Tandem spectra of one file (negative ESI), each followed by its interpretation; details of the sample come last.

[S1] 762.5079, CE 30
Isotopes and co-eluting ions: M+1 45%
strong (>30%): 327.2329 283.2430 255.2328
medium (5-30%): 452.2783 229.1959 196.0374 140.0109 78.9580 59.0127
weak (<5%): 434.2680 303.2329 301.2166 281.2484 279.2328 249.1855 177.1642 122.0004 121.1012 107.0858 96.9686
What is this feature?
Lipid: PE 16:0_22:6 (C43H74NO8P, [M-H]-). Elutes at 1.7 min.
Peak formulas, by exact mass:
  59.0127 C2H3O2-
  78.9580 O3P-
  140.0109 C2H7NO4P-
  196.0374 C5H11NO5P-
  229.1959 C17H25-
  452.2783 C28H38NO4-

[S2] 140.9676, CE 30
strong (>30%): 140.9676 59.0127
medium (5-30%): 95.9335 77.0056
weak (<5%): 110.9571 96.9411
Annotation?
The ion is C2H5O3S2-. Elutes at 1.8 min.
Peak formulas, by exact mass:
  59.0127 C2H3O2-
  77.0056 C2H5OS-
  140.9676 C2H5O3S2- precursor

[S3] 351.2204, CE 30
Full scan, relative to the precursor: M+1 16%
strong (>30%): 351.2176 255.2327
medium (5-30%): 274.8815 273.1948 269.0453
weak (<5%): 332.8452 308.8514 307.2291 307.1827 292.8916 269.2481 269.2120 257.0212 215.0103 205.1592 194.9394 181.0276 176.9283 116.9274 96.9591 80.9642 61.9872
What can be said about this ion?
No confident match or formula. Elutes at 1.8 min.

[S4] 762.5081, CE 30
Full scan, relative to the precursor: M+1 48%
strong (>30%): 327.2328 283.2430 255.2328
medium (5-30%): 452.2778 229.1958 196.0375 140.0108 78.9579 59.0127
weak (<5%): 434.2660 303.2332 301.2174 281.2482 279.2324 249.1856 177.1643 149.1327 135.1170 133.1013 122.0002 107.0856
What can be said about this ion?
Lipid: PE 16:0_22:6 (C43H74NO8P, [M-H]-). Elutes at 1.8 min.
Peak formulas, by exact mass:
  59.0127 C2H3O2-
  78.9579 O3P-
  140.0108 C2H7NO4P-
  196.0375 C5H11NO5P-
  229.1958 C17H25-
  255.2328 C16H31O2-
  283.2430 C21H31-
  327.2328 C22H31O2-

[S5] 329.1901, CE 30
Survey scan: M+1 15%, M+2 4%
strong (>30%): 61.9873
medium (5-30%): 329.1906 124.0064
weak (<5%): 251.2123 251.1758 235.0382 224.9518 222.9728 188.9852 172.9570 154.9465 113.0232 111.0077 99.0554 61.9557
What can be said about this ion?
Formula only (level 4): ion C16H29N2O3S-; adduct uncertain. Elutes at 1.8 min.
Peak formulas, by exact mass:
  124.0064 C2H6NO3S-
  329.1906 C16H29N2O3S- precursor

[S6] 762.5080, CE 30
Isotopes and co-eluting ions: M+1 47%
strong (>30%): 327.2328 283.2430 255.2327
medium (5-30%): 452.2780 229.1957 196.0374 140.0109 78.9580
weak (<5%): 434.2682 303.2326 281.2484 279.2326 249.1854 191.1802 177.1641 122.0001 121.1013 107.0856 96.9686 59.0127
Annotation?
phosphatidylethanolamine; PE 16:0_22:6; C43H74NO8P; [M-H]-. Elutes at 1.8 min.
Peak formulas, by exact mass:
  59.0127 C2H3O2-
  78.9580 O3P-
  140.0109 C2H7NO4P-
  196.0374 C5H11NO5P-
  229.1957 C17H25-
  255.2327 C16H31O2-
  283.2430 C21H31-
  327.2328 C22H31O2-

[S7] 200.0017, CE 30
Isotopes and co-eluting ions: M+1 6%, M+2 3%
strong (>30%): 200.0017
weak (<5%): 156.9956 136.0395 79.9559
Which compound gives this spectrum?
C7H6NO4S-; most likely C7H7NO4S as [M-H]-. No structure assigned. Likely class: Benzene and substituted derivatives. Elutes at 1.9 min.
Structure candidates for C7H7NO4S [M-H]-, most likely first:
  2-carbamoylbenzenesulfonic acid, NC(=O)c1ccccc1S(=O)(=O)O 0.12
  3-carbamoylbenzene-1-sulfonic acid, NC(=O)c1cccc(S(=O)(=O)O)c1 0.11
  4-carbamoylbenzenesulfonic acid, NC(=O)c1ccc(S(=O)(=O)O)cc1 0.04
  something else 0.73
Peak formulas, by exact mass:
  136.0395 C7H6NO2-
  156.9956 C6H5O3S-
  200.0017 C7H6NO4S- precursor

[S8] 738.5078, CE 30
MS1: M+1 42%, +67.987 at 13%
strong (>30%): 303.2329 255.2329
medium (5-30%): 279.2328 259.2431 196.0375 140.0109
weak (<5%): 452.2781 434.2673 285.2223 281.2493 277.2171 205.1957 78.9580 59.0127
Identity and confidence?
PE 16:0_20:4, C41H74NO8P, [M-H]-; phosphatidylethanolamine by its class-specific fragments. Elutes at 1.9 min.
Peak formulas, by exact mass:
  140.0109 C2H7NO4P-
  196.0375 C5H11NO5P-

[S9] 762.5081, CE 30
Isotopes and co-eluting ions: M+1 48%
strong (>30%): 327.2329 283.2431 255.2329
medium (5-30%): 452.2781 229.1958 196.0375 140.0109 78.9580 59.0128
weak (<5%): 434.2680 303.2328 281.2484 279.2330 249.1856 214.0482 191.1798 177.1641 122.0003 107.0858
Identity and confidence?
[M-H]- of PE 16:0_22:6, C43H74NO8P (rule-based lipid annotation). Elutes at 1.9 min.
Peak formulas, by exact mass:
  59.0128 C2H3O2-
  78.9580 O3P-
  140.0109 C2H7NO4P-
  196.0375 C5H11NO5P-
  229.1958 C17H25-
  452.2781 C28H38NO4-

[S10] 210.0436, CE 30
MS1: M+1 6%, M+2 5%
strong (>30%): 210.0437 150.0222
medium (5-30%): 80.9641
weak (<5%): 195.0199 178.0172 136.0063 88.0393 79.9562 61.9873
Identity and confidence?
The ion is C6H12NO5S-. Likely class: Carboxylic acids and derivatives. Elutes at 1.9 min.
Peak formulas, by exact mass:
  80.9641 HO3S-
  150.0222 C4H8NO3S-
  178.0172 C5H8NO4S-
  210.0437 C6H12NO5S- precursor

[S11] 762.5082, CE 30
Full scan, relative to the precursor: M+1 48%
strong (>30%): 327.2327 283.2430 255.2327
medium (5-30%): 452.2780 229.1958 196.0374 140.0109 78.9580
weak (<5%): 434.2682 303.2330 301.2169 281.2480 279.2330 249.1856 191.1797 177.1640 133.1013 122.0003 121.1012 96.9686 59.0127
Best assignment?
PE 16:0_22:6, C43H74NO8P, [M-H]-; phosphatidylethanolamine by its class-specific fragments. Double-bond positions are not determined. Elutes at 2.0 min.
Peak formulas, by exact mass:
  59.0127 C2H3O2-
  78.9580 O3P-
  140.0109 C2H7NO4P-
  196.0374 C5H11NO5P-
  229.1958 C17H25-
  255.2327 C16H31O2-
  283.2430 C21H31-
  327.2327 C22H31O2-
  452.2780 C28H38NO4-

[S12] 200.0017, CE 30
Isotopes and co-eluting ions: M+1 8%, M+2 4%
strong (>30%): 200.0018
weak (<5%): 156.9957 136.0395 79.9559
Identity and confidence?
C7H6NO4S-; most likely C7H7NO4S as [M-H]-. No structure assigned. Likely class: Benzene and substituted derivatives. Elutes at 2.0 min.
Structure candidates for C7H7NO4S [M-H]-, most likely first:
  2-carbamoylbenzenesulfonic acid, NC(=O)c1ccccc1S(=O)(=O)O 0.12
  3-carbamoylbenzene-1-sulfonic acid, NC(=O)c1cccc(S(=O)(=O)O)c1 0.11
  4-carbamoylbenzenesulfonic acid, NC(=O)c1ccc(S(=O)(=O)O)cc1 0.04
  something else 0.73
Peak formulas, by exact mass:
  136.0395 C7H6NO2-
  156.9957 C6H5O3S-
  200.0018 C7H6NO4S- precursor

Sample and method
Species: Mus musculus
Acquired on: Thermo Q Exactive HF-X Orbitrap
Study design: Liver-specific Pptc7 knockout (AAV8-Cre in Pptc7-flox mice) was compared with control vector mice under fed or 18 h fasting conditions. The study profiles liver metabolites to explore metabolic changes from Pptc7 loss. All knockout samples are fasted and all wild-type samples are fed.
Genotype: wild type
Extract: acetonitrile/methanol/water 4/4/2
Treatment: fed (control)
Method: HILIC negative mode
Material: Liver
Study: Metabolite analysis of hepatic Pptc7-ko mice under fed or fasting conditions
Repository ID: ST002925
